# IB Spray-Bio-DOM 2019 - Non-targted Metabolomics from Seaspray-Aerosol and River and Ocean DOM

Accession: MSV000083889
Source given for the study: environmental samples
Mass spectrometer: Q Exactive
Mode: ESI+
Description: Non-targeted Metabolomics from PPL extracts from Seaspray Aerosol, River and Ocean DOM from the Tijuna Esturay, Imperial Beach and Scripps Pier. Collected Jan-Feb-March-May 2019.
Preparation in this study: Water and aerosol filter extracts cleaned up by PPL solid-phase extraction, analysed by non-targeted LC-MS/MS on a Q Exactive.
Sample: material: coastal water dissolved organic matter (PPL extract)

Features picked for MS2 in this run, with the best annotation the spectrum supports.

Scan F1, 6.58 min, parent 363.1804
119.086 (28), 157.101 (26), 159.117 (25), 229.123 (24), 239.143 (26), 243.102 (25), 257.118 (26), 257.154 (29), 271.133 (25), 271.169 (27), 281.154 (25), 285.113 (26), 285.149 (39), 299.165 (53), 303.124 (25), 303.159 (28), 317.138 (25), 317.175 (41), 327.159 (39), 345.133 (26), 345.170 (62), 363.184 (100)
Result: No confident match or formula.

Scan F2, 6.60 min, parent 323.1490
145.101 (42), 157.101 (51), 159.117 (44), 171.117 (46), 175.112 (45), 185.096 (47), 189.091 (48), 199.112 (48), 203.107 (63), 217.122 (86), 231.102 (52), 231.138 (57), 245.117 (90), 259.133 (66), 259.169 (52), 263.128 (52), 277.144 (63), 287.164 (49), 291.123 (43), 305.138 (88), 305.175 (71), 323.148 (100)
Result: Ion C17H23O6+, likely [M+H]+ of C17H22O6; structure open. Confidence 0.91.
Peak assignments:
  m/z 157.101 C12H13+
  m/z 159.117 C12H15+
  m/z 171.117 C13H15+
  m/z 175.112 C12H15O+
  m/z 185.096 C13H13O+
  m/z 189.091 C12H13O2+
  m/z 199.112 C14H15O+
  m/z 203.107 C13H15O2+
  m/z 217.122 C14H17O2+
  m/z 231.102 C14H15O3+ (loss of C3H8O3)
  m/z 231.138 C15H19O2+ (loss of C2H4O4)
  m/z 245.117 C15H17O3+ (loss of C2H6O3)
  m/z 259.133 C16H19O3+ (loss of CH2O2 + H2O)
  m/z 263.128 C15H19O4+ (loss of C2H4O2)
  m/z 277.144 C16H21O4+ (loss of CH2O2)
  m/z 291.123 C16H19O5+ (loss of CH4O)
  m/z 305.138 C17H21O5+ (loss of H2O)
  m/z 323.148 C17H23O6+ (precursor)

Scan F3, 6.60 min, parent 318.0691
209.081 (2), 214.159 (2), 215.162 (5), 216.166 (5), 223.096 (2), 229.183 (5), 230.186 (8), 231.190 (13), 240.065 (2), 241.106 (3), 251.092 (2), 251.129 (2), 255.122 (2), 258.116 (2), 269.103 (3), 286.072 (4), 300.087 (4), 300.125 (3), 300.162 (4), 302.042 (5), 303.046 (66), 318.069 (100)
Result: Not annotated.

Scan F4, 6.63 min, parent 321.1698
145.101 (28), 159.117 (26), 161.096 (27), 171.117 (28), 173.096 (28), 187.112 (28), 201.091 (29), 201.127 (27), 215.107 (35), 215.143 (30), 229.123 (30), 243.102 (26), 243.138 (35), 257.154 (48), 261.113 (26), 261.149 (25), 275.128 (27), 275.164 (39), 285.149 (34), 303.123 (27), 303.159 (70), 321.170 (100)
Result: Ion C18H25O5+, likely [M+H]+ of C18H24O5; structure open. Confidence 0.89.
Peak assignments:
  m/z 159.117 C12H15+
  m/z 161.096 C11H13O+
  m/z 171.117 C13H15+
  m/z 173.096 C12H13O+
  m/z 187.112 C13H15O+
  m/z 201.091 C13H13O2+
  m/z 201.127 C14H17O+
  m/z 215.107 C14H15O2+
  m/z 215.143 C15H19O+
  m/z 229.123 C15H17O2+ (loss of C3H8O3)
  m/z 243.102 C15H15O3+ (loss of C3H10O2)
  m/z 243.138 C16H19O2+ (loss of C2H6O3)
  m/z 257.154 C17H21O2+ (loss of CH2O2 + H2O)
  m/z 261.113 C15H17O4+ (loss of C3H8O)
  m/z 261.149 C16H21O3+ (loss of C2H4O2)
  m/z 275.128 C16H19O4+ (loss of C2H6O)
  m/z 275.164 C17H23O3+ (loss of CH2O2)
  m/z 285.149 C18H21O3+ (loss of 2 H2O)
  m/z 303.159 C18H23O4+ (loss of H2O)
  m/z 321.170 C18H25O5+ (precursor)

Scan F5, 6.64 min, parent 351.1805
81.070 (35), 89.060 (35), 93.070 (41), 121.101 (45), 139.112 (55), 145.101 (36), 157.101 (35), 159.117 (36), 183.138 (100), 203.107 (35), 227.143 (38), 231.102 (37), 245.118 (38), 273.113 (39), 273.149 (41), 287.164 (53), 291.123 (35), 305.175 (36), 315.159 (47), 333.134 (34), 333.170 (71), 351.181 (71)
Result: Ion C19H27O6+, likely [M+H]+ of C19H26O6; structure open. Confidence 0.85.
Peak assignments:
  m/z 81.070 C6H9+
  m/z 89.060 C4H9O2+
  m/z 93.070 C7H9+
  m/z 121.101 C9H13+
  m/z 139.112 C9H15O+
  m/z 157.101 C12H13+
  m/z 159.117 C12H15+
  m/z 183.138 C11H19O2+
  m/z 203.107 C13H15O2+
  m/z 227.143 C16H19O+
  m/z 231.102 C14H15O3+
  m/z 245.118 C15H17O3+
  m/z 273.113 C16H17O4+ (loss of C3H10O2)
  m/z 273.149 C17H21O3+ (loss of C2H6O3)
  m/z 287.164 C18H23O3+ (loss of CH2O2 + H2O)
  m/z 291.123 C16H19O5+ (loss of C3H8O)
  m/z 305.175 C18H25O4+ (loss of CH2O2)
  m/z 315.159 C19H23O4+ (loss of 2 H2O)
  m/z 333.170 C19H25O5+ (loss of H2O)
  m/z 351.181 C19H27O6+ (precursor)

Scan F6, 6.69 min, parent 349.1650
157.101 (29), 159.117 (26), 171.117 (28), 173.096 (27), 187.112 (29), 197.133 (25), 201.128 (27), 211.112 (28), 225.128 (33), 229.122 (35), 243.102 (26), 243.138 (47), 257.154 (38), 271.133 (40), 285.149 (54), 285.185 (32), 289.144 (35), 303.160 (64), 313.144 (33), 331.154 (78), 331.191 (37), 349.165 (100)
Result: Ion C19H25O6+, likely [M+H]+ of C19H24O6; structure open. Confidence 0.87.
Peak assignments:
  m/z 157.101 C12H13+
  m/z 159.117 C12H15+
  m/z 171.117 C13H15+
  m/z 173.096 C12H13O+
  m/z 187.112 C13H15O+
  m/z 197.133 C15H17+
  m/z 201.128 C14H17O+
  m/z 211.112 C15H15O+
  m/z 225.128 C16H17O+
  m/z 229.122 C15H17O2+
  m/z 243.102 C15H15O3+
  m/z 243.138 C16H19O2+
  m/z 257.154 C17H21O2+ (loss of C2H4O4)
  m/z 271.133 C17H19O3+ (loss of C2H6O3)
  m/z 285.149 C18H21O3+ (loss of CH2O2 + H2O)
  m/z 289.144 C17H21O4+ (loss of C2H4O2)
  m/z 303.160 C18H23O4+ (loss of CH2O2)
  m/z 313.144 C19H21O4+ (loss of 2 H2O)
  m/z 331.154 C19H23O5+ (loss of H2O)
  m/z 349.165 C19H25O6+ (precursor)

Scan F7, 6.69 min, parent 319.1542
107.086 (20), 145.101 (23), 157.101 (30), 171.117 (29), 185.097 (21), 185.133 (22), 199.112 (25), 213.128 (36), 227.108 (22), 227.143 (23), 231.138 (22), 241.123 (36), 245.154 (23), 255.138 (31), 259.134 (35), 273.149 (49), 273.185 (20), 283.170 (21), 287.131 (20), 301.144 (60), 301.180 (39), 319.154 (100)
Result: Ion formula C18H23O5+; adduct and structure open. Confidence 1.00.
Peak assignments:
  m/z 107.086 C8H11+
  m/z 157.101 C12H13+
  m/z 171.117 C13H15+
  m/z 185.097 C13H13O+
  m/z 185.133 C14H17+
  m/z 199.112 C14H15O+
  m/z 213.128 C15H17O+
  m/z 227.108 C15H15O2+ (loss of C3H8O3)
  m/z 227.143 C16H19O+ (loss of C2H4O4)
  m/z 231.138 C15H19O2+ (loss of C3H4O3)
  m/z 241.123 C16H17O2+ (loss of C2H6O3)
  m/z 245.154 C16H21O2+ (loss of C2H2O3)
  m/z 255.138 C17H19O2+ (loss of CH2O2 + H2O)
  m/z 259.134 C16H19O3+ (loss of C2H4O2)
  m/z 273.149 C17H21O3+ (loss of CH2O2)
  m/z 301.144 C18H21O4+ (loss of H2O)
  m/z 319.154 C18H23O5+ (precursor)

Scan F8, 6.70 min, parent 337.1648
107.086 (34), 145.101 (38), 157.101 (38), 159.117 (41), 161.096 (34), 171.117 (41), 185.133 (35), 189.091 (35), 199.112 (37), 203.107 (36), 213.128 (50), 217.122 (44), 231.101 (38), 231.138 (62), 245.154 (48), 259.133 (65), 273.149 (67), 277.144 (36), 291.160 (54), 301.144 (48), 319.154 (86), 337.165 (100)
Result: Ion C18H25O6+, likely [M+H]+ of C18H24O6; structure open. Confidence 0.94.
Peak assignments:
  m/z 107.086 C8H11+
  m/z 157.101 C12H13+
  m/z 159.117 C12H15+
  m/z 161.096 C11H13O+
  m/z 171.117 C13H15+
  m/z 185.133 C14H17+
  m/z 189.091 C12H13O2+
  m/z 199.112 C14H15O+
  m/z 203.107 C13H15O2+
  m/z 213.128 C15H17O+
  m/z 217.122 C14H17O2+
  m/z 231.101 C14H15O3+
  m/z 231.138 C15H19O2+
  m/z 245.154 C16H21O2+ (loss of C2H4O4)
  m/z 259.133 C16H19O3+ (loss of C2H6O3)
  m/z 273.149 C17H21O3+ (loss of CH2O2 + H2O)
  m/z 277.144 C16H21O4+ (loss of C2H4O2)
  m/z 291.160 C17H23O4+ (loss of CH2O2)
  m/z 301.144 C18H21O4+ (loss of 2 H2O)
  m/z 319.154 C18H23O5+ (loss of H2O)
  m/z 337.165 C18H25O6+ (precursor)
